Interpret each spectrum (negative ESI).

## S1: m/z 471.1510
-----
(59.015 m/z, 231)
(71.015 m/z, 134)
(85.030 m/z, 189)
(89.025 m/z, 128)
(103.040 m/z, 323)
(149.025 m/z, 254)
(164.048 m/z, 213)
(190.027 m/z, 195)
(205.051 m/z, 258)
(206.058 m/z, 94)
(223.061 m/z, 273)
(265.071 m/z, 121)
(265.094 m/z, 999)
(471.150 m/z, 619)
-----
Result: Composition C21H27O12-; not identified further. Class: Cinnamic acids and derivatives. CE 27.5.
Peaks: m/z 59.015 C2H3O2-; m/z 71.015 C3H3O2-; m/z 85.030 C4H5O2-; m/z 89.025 C3H5O3-; m/z 103.040 C4H7O3-; m/z 149.025 C8H5O3-; m/z 164.048 C9H8O3-•; m/z 190.027 C10H6O4-•; m/z 205.051 C11H9O4-; m/z 223.061 C11H11O5-; m/z 265.071 C13H13O6-; m/z 265.094 C10H17O8-; m/z 471.150 C21H27O12- precursor

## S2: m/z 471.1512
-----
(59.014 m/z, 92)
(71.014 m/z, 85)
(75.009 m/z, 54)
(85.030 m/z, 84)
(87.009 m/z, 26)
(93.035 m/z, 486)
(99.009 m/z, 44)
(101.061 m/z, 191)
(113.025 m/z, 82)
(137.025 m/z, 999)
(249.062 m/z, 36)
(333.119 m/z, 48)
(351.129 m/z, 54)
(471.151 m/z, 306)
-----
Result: Ion C21H27O12-, likely [M-H]- of C21H28O12; structure open. CE 27.5.
Peaks: m/z 59.014 C2H3O2-; m/z 71.014 C3H3O2-; m/z 75.009 C2H3O3-; m/z 85.030 C4H5O2-; m/z 93.035 C6H5O-; m/z 99.009 C4H3O3-; m/z 101.061 C5H9O2-; m/z 113.025 C5H5O3-; m/z 137.025 C7H5O3-; m/z 333.119 C14H21O9-; m/z 471.151 C21H27O12- precursor

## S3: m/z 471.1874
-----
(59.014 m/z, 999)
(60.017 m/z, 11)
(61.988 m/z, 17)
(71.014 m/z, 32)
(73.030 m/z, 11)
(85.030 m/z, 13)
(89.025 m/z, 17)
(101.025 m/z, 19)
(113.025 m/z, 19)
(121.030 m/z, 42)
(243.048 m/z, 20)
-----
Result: Composition C22H31O11-; not identified further. CE 27.5.
Peaks: m/z 59.014 C2H3O2-; m/z 121.030 C7H5O2-

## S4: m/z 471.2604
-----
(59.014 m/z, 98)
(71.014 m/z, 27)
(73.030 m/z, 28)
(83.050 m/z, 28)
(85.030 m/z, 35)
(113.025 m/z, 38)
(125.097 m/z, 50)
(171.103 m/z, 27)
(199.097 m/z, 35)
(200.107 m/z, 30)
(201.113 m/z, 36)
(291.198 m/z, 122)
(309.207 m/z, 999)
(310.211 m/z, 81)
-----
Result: Ion C24H39O9-, likely [M-H]- of C24H40O9; structure open. CE 27.5.
Peaks: m/z 59.014 C2H3O2-; m/z 125.097 C8H13O-; m/z 291.198 C18H27O3-; m/z 309.207 C18H29O4-

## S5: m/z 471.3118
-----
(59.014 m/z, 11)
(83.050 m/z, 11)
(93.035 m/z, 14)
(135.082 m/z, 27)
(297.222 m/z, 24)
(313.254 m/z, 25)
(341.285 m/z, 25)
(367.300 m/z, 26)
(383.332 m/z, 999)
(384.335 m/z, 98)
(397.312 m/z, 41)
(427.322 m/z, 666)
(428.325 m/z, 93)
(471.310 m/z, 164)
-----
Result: Composition C29H43O5-; not identified further. CE 27.5.
Peaks: m/z 383.332 C27H43O- loss of C2O4; m/z 397.312 C27H41O2- loss of C2H2O3; m/z 427.322 C28H43O3- loss of CO2; m/z 471.310 C29H43O5- precursor
Possible structures for C29H44O5 [M-H]- (probability): Camphoratin B, C=C(CCC(C)C1CCC2C3=C(C(=O)CC21C)C1(C)CCC(O)C(C)C1CC3O)C(C)C(=O)O: 0.11; something else: 0.89

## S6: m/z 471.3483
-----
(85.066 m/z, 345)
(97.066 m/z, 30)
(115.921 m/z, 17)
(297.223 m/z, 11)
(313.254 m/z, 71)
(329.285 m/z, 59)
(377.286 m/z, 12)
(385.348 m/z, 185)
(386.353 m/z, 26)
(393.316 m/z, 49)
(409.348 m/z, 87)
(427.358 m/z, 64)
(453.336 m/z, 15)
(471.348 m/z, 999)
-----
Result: Ion C30H47O4-, likely [M-H]- of C30H48O4; structure open. CE 27.5.
Peaks: m/z 85.066 C5H9O-; m/z 97.066 C6H9O-; m/z 313.254 C22H33O-; m/z 329.285 C23H37O-; m/z 385.348 C27H45O- loss of C3H2O3; m/z 393.316 C28H41O- loss of C2H6O3; m/z 409.348 C29H45O- loss of CH2O3; m/z 427.358 C29H47O2- loss of CO2; m/z 471.348 C30H47O4- precursor

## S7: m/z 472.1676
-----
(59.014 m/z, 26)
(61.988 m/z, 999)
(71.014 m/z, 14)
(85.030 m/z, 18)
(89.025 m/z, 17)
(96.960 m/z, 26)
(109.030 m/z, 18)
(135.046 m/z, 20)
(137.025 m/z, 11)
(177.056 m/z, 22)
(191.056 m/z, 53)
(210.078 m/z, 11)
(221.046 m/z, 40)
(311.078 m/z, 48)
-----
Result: Level 4: C17H30NO14-. CE 27.5.
Peaks: m/z 191.056 C7H11O6-; m/z 221.046 C11H9O5-; m/z 311.078 C14H15O8-

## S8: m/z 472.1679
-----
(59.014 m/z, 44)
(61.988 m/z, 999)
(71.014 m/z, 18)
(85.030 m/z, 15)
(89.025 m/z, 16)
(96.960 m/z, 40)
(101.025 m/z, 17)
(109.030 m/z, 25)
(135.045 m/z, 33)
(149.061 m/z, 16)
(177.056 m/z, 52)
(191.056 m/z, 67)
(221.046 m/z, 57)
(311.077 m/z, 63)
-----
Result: Formula only (level 4): ion C17H30NO14-; adduct uncertain. CE 27.5.
Peaks: m/z 59.014 C2H3O2-; m/z 177.056 C10H9O3-; m/z 191.056 C7H11O6-; m/z 221.046 C11H9O5-; m/z 311.077 C14H15O8-

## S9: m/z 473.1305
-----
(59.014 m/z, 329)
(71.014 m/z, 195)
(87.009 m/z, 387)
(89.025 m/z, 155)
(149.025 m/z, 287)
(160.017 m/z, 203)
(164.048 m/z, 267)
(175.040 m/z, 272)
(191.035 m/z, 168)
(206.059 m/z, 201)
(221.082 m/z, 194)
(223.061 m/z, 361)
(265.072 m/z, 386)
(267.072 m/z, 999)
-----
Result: Ion C20H25O13-, likely [M-H]- of C20H26O13; structure open. CE 27.5.
Peaks: m/z 59.014 C2H3O2-; m/z 71.014 C3H3O2-; m/z 87.009 C3H3O3-; m/z 89.025 C3H5O3-; m/z 149.025 C8H5O3-; m/z 164.048 C9H8O3-•; m/z 175.040 C10H7O3-; m/z 191.035 C10H7O4-; m/z 206.059 C11H10O4-•; m/z 221.082 C12H13O4-; m/z 223.061 C11H11O5-; m/z 265.072 C13H13O6-; m/z 267.072 C9H15O9-

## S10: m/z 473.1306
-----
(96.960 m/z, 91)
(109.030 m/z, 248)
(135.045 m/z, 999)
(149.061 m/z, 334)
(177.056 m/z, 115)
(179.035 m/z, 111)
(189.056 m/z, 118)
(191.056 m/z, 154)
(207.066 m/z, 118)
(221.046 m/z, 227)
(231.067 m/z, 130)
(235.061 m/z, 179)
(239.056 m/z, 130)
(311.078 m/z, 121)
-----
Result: Ion C20H25O13-, likely [M-H]- of C20H26O13; structure open. CE 27.5.
Peaks: m/z 109.030 C6H5O2-; m/z 135.045 C8H7O2-; m/z 149.061 C9H9O2-; m/z 177.056 C10H9O3-; m/z 179.035 C9H7O4-; m/z 189.056 C11H9O3-; m/z 191.056 C7H11O6-; m/z 207.066 C11H11O4-; m/z 221.046 C11H9O5-; m/z 231.067 C13H11O4-; m/z 235.061 C12H11O5-; m/z 239.056 C11H11O6-; m/z 311.078 C14H15O8-

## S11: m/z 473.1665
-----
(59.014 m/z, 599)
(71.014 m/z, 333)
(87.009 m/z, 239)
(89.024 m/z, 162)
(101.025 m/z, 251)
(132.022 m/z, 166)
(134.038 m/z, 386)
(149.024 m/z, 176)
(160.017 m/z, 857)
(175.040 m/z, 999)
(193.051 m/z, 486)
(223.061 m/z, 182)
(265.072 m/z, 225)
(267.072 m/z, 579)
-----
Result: No confident match or formula. CE 27.5.

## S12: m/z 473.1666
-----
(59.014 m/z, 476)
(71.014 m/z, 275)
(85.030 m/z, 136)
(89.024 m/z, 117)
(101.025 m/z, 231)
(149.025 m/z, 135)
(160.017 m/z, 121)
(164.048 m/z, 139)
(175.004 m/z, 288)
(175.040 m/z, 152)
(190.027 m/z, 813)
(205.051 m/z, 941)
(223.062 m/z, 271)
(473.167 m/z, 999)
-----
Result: Ion C21H29O12-, likely [M-H]- of C21H30O12; structure open. CE 27.5.
Peaks: m/z 59.014 C2H3O2-; m/z 71.014 C3H3O2-; m/z 85.030 C4H5O2-; m/z 89.024 C3H5O3-; m/z 101.025 C4H5O3-; m/z 149.025 C8H5O3-; m/z 164.048 C9H8O3-•; m/z 175.040 C10H7O3-; m/z 190.027 C10H6O4-•; m/z 205.051 C11H9O4-; m/z 223.062 C11H11O5-; m/z 473.167 C21H29O12- precursor

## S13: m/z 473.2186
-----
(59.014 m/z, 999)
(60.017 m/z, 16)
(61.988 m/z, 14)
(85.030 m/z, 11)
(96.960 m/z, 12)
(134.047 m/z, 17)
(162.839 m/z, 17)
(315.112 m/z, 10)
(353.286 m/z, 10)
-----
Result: No confident match or formula. CE 27.5.

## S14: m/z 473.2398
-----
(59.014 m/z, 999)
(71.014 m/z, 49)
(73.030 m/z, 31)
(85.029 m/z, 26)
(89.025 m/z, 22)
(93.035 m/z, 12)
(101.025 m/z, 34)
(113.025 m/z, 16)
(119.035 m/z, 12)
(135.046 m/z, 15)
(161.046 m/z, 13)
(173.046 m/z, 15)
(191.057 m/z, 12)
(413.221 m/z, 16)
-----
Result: Ion C23H37O10-, likely [M-H]- of C23H38O10; structure open. Class: Prenol lipids. CE 27.5.
Peaks: m/z 59.014 C2H3O2-; m/z 71.014 C3H3O2-

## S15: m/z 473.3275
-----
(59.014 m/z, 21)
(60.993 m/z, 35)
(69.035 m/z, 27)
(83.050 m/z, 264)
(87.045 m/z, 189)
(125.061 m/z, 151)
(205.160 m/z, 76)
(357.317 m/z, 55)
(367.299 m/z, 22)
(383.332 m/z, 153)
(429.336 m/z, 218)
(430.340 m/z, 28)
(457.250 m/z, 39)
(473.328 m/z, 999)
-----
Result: Ion C29H45O5-, likely [M-H]- of C29H46O5; structure open. CE 27.5.
Peaks: m/z 59.014 C2H3O2-; m/z 60.993 CHO3-; m/z 69.035 C4H5O-; m/z 83.050 C5H7O-; m/z 87.045 C4H7O2-; m/z 125.061 C7H9O2-; m/z 205.160 C14H21O-; m/z 357.317 C25H41O-; m/z 383.332 C27H43O- loss of C2H2O4; m/z 473.328 C29H45O5- precursor
Possible structures for C29H46O5 [M-H]- (probability): CC(C)CCCC(C)C1CCC2C3CC=C4CC(O)CC(C(=O)O)(C(=O)O)C4(C)C3CCC12C: 0.08; C=C(C)C1CCC2(C)C(O)CC3(C)C(CCC4C(C)(C(=O)O)C(C(C)(C)C(=O)O)CCC43C)C12: 0.06; something else: 0.86

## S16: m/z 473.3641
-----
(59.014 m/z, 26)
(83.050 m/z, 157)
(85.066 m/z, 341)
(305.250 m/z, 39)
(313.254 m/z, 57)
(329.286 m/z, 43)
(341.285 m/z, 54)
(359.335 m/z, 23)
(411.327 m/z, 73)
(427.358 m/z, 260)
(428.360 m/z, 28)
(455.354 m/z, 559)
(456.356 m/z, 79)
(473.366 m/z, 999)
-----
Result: Composition C30H49O4-; not identified further. CE 27.5.
Peaks: m/z 59.014 C2H3O2-; m/z 83.050 C5H7O-; m/z 85.066 C5H9O-; m/z 305.250 C20H33O2-; m/z 313.254 C22H33O-; m/z 329.286 C23H37O-; m/z 341.285 C24H37O-; m/z 411.327 C28H43O2- loss of C2H6O2; m/z 427.358 C29H47O2- loss of CH2O2; m/z 455.354 C30H47O3- loss of H2O; m/z 473.366 C30H49O4- precursor

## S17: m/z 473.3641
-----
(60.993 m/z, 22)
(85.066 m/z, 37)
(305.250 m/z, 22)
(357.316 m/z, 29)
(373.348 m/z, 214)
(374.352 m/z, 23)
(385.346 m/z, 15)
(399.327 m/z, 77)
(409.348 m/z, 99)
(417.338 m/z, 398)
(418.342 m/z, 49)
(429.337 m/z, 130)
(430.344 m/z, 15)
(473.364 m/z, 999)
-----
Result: Composition C30H49O4-; not identified further. CE 27.5.
Peaks: m/z 60.993 CHO3-; m/z 85.066 C5H9O-; m/z 305.250 C20H33O2-; m/z 357.316 C25H41O-; m/z 373.348 C26H45O-; m/z 399.327 C27H43O2- loss of C3H6O2; m/z 409.348 C29H45O- loss of CH2O2 + H2O; m/z 417.338 C27H45O3- loss of C3H4O; m/z 429.337 C28H45O3- loss of C2H4O; m/z 473.364 C30H49O4- precursor

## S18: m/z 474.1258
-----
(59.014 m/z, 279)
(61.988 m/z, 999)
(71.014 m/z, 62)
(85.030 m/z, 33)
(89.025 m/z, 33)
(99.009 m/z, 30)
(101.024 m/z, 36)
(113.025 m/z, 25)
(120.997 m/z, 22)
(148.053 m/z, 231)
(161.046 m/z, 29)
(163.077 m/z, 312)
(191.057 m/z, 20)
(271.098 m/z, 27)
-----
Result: Precursor ion composition C19H24NO13-; no structure assigned. CE 27.5.
Peaks: m/z 59.014 C2H3O2-; m/z 71.014 C3H3O2-; m/z 148.053 C9H8O2-•; m/z 163.077 C10H11O2-

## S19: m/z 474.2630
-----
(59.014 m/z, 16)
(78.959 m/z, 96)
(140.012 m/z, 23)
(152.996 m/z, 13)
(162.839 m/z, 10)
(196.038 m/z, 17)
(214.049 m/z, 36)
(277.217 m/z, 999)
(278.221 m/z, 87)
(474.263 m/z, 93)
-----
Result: lysophosphatidylethanolamine; LPE 18:3; C23H42NO7P; [M-H]-. Double-bond position and branching are not determined. CE 27.5.
Peaks: m/z 78.959 O3P-; m/z 277.217 C18H29O2-; m/z 474.263 C23H41NO7P- precursor

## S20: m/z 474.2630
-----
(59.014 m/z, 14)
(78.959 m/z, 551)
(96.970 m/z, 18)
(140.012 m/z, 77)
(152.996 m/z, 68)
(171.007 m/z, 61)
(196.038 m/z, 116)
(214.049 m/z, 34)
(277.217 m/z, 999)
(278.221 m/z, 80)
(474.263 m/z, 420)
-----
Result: lysophosphatidylethanolamine; LPE 18:3; C23H42NO7P; [M-H]-. CE 27.5.
Peaks: m/z 78.959 O3P-; m/z 140.012 C2H7NO4P-; m/z 152.996 C3H6O5P-; m/z 171.007 C3H8O6P-; m/z 196.038 C5H11NO5P-; m/z 277.217 C18H29O2-; m/z 474.263 C23H41NO7P- precursor

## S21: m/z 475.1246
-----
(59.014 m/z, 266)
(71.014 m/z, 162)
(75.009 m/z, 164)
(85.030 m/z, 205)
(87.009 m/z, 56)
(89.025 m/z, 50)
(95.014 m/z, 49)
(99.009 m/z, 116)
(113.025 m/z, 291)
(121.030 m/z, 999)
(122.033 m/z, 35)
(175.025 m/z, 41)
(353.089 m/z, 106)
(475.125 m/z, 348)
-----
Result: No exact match. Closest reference: 6-(3-benzoyloxy-2-hydroxypropoxy)-3,4,5-trihydroxyoxane-2-carboxylic acid, O=C(OCC(O)COC1OC(C(=O)O)C(O)C(O)C1O)c1ccccc1 ([M-H]- 371.0984), shifted by +104.0262 (+C7H4O). Ion C23H23O11-, neutral C23H24O11. Most simply a benzoyl group added, position undetermined. CE 27.5.
Peaks: m/z 59.014 C2H3O2-; m/z 71.014 C3H3O2-; m/z 75.009 C2H3O3-; m/z 85.030 C4H5O2-; m/z 87.009 C3H3O3-; m/z 89.025 C3H5O3-; m/z 95.014 C5H3O2-; m/z 99.009 C4H3O3-; m/z 113.025 C5H5O3-; m/z 121.030 C7H5O2-; m/z 175.025 C6H7O6-; m/z 353.089 C16H17O9-; m/z 475.125 C23H23O11- precursor

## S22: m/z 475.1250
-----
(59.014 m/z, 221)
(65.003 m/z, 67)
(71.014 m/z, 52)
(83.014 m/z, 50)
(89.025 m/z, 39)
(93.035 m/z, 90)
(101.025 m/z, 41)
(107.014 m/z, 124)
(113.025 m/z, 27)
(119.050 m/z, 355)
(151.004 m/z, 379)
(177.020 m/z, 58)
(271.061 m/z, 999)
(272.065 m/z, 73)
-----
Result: Ion C23H23O11-, likely [M-H]- of C23H24O11; structure open. CE 27.5.
Peaks: m/z 59.014 C2H3O2-; m/z 65.003 C4HO-; m/z 71.014 C3H3O2-; m/z 83.014 C4H3O2-; m/z 93.035 C6H5O-; m/z 101.025 C4H5O3-; m/z 119.050 C8H7O-; m/z 177.020 C9H5O4-; m/z 271.061 C15H11O5-

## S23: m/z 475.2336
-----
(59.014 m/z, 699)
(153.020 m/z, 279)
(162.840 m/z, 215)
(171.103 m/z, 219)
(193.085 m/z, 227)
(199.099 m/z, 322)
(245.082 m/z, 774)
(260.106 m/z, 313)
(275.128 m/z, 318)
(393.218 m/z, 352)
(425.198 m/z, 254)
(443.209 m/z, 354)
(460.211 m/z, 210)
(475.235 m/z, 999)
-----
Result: Composition C26H35O8-; not identified further. CE 27.5.
Peaks: m/z 59.014 C2H3O2-; m/z 153.020 C7H5O4-; m/z 171.103 C9H15O3-; m/z 199.099 C10H15O4-; m/z 245.082 C14H13O4-; m/z 260.106 C15H16O4-•; m/z 425.198 C25H29O6- loss of CH6O2; m/z 443.209 C25H31O7- loss of CH4O; m/z 460.211 C25H32O8-•; m/z 475.235 C26H35O8- precursor

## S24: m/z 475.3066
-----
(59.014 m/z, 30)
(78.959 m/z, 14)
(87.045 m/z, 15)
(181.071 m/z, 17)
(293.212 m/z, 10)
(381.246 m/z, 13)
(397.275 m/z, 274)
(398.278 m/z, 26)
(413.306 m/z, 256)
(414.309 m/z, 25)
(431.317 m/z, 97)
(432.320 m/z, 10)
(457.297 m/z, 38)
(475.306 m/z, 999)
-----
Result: Composition C28H43O6-; not identified further. CE 27.5.
Peaks: m/z 59.014 C2H3O2-; m/z 87.045 C4H7O2-; m/z 181.071 C6H13O6-; m/z 397.275 C26H37O3- loss of C2H6O3; m/z 413.306 C27H41O3- loss of CH2O3; m/z 431.317 C27H43O4- loss of CO2; m/z 457.297 C28H41O5- loss of H2O; m/z 475.306 C28H43O6- precursor

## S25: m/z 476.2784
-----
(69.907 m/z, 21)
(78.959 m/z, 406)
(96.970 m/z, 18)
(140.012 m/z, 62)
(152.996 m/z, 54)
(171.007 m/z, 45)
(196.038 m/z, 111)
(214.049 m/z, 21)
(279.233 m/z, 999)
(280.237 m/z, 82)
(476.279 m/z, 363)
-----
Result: LPE 18:2, C23H44NO7P, [M-H]-; lysophosphatidylethanolamine by its class-specific fragments. Double-bond position and branching are not determined. CE 27.5.
Peaks: m/z 78.959 O3P-; m/z 140.012 C2H7NO4P-; m/z 152.996 C3H6O5P-; m/z 171.007 C3H8O6P-; m/z 196.038 C5H11NO5P-; m/z 279.233 C18H31O2-; m/z 476.279 C23H43NO7P- precursor

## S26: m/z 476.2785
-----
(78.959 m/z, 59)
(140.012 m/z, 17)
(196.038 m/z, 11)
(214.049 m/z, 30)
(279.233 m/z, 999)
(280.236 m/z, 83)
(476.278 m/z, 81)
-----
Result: Fragments are those of a lysophosphatidylethanolamine. Mass fits LPE 18:2, C23H44NO7P, as [M-H]-. The chain is known only by its carbons and double bonds. CE 27.5.
Peaks: m/z 78.959 O3P-; m/z 279.233 C18H31O2-; m/z 476.278 C23H43NO7P- precursor

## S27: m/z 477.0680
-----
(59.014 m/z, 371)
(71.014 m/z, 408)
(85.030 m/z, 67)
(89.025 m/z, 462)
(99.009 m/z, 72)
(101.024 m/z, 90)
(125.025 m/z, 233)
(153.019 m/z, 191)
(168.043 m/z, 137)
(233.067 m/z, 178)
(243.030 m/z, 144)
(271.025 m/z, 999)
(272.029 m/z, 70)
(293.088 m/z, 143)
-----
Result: Ion C21H17O13-, likely [M-H]- of C21H18O13; structure open. CE 27.5.
Peaks: m/z 59.014 C2H3O2-; m/z 71.014 C3H3O2-; m/z 85.030 C4H5O2-; m/z 89.025 C3H5O3-; m/z 99.009 C4H3O3-; m/z 101.024 C4H5O3-; m/z 125.025 C6H5O3-; m/z 153.019 C7H5O4-; m/z 168.043 C8H8O4-•; m/z 243.030 C13H7O5-

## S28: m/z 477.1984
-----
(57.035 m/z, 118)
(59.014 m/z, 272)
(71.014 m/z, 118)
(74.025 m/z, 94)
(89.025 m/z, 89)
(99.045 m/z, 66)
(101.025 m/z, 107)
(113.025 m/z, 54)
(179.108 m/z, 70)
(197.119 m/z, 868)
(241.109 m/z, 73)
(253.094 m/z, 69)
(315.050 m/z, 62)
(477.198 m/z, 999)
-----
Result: Ion C21H33O12-, likely [M-H]- of C21H34O12; structure open. CE 27.5.
Peaks: m/z 57.035 C3H5O-; m/z 59.014 C2H3O2-; m/z 71.014 C3H3O2-; m/z 89.025 C3H5O3-; m/z 99.045 C5H7O2-; m/z 101.025 C4H5O3-; m/z 113.025 C5H5O3-; m/z 179.108 C11H15O2-; m/z 197.119 C11H17O3-; m/z 241.109 C12H17O5-; m/z 253.094 C9H17O8-; m/z 477.198 C21H33O12- precursor

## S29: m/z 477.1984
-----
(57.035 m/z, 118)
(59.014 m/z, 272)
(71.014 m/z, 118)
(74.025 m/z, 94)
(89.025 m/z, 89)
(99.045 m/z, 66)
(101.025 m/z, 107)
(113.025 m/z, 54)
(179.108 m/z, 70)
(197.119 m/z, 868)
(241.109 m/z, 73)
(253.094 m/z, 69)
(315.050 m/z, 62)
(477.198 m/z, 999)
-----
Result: Ion C21H33O12-, likely [M-H]- of C21H34O12; structure open. CE 27.5.
Peaks: m/z 57.035 C3H5O-; m/z 59.014 C2H3O2-; m/z 71.014 C3H3O2-; m/z 89.025 C3H5O3-; m/z 99.045 C5H7O2-; m/z 101.025 C4H5O3-; m/z 113.025 C5H5O3-; m/z 179.108 C11H15O2-; m/z 197.119 C11H17O3-; m/z 241.109 C12H17O5-; m/z 253.094 C9H17O8-; m/z 477.198 C21H33O12- precursor

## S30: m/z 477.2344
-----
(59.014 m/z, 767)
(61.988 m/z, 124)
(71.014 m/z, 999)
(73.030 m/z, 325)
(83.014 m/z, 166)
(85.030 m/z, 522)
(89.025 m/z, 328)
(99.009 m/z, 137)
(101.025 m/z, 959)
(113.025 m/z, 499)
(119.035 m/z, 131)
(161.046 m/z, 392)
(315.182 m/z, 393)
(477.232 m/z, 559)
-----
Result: Composition C22H37O11-; not identified further. Class: Prenol lipids. CE 27.5.
Peaks: m/z 59.014 C2H3O2-; m/z 71.014 C3H3O2-; m/z 73.030 C3H5O2-; m/z 83.014 C4H3O2-; m/z 85.030 C4H5O2-; m/z 89.025 C3H5O3-; m/z 99.009 C4H3O3-; m/z 101.025 C4H5O3-; m/z 113.025 C5H5O3-; m/z 119.035 C4H7O4-; m/z 161.046 C6H9O5-; m/z 315.182 C16H27O6-; m/z 477.232 C22H37O11- precursor

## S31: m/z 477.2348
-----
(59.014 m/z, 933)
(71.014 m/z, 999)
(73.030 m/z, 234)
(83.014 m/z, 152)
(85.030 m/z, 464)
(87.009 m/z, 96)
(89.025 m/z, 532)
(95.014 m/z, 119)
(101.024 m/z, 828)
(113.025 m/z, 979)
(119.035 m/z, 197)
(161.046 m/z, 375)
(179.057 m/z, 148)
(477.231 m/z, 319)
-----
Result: Ion C22H37O11-, likely [M-H]- of C22H38O11; structure open. Class: Prenol lipids. CE 27.5.
Peaks: m/z 59.014 C2H3O2-; m/z 71.014 C3H3O2-; m/z 73.030 C3H5O2-; m/z 83.014 C4H3O2-; m/z 85.030 C4H5O2-; m/z 87.009 C3H3O3-; m/z 89.025 C3H5O3-; m/z 95.014 C5H3O2-; m/z 101.024 C4H5O3-; m/z 113.025 C5H5O3-; m/z 119.035 C4H7O4-; m/z 161.046 C6H9O5-; m/z 179.057 C6H11O6-; m/z 477.231 C22H37O11- precursor

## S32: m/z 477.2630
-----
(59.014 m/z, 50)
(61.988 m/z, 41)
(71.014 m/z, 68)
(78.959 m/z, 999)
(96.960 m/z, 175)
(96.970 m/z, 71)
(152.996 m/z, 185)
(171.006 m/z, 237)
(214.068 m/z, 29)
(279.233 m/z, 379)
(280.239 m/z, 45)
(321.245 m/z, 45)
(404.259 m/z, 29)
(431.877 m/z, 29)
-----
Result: Ion C23H42O8P-, likely [M-H]- of C23H43O8P; structure open. CE 27.5.
Peaks: m/z 59.014 C2H3O2-; m/z 71.014 C3H3O2-; m/z 78.959 O3P-; m/z 96.970 H2O4P-; m/z 152.996 C3H6O5P-; m/z 171.006 C3H8O6P-; m/z 279.233 C18H31O2-; m/z 321.245 C20H33O3-

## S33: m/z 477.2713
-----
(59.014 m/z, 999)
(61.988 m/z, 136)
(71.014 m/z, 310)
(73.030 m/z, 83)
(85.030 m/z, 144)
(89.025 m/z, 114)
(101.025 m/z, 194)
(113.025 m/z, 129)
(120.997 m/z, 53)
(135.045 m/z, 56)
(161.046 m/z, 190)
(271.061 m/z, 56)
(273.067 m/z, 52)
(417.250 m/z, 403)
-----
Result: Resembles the [M+CH3COO]- spectrum of a known compound (CC(O)C=CC1C(C)C(OC2OC(CO)C(O)C(O)C2O)C(O)CC1(C)C, m/z 449.2392); the precursor differs by +C2H4. That gives C21H38O8 ([M+CH3COO]-). The formula is firmer than the structure. CE 27.5.
Peaks: m/z 59.014 C2H3O2-; m/z 71.014 C3H3O2-; m/z 73.030 C3H5O2-; m/z 85.030 C4H5O2-; m/z 89.025 C3H5O3-; m/z 101.025 C4H5O3-; m/z 113.025 C5H5O3-; m/z 161.046 C6H9O5-; m/z 417.250 C21H37O8- loss of C2H4O2

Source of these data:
Species named by the depositors: Phyllostachys edulis
Mass spectrometer: Q Exactive
Data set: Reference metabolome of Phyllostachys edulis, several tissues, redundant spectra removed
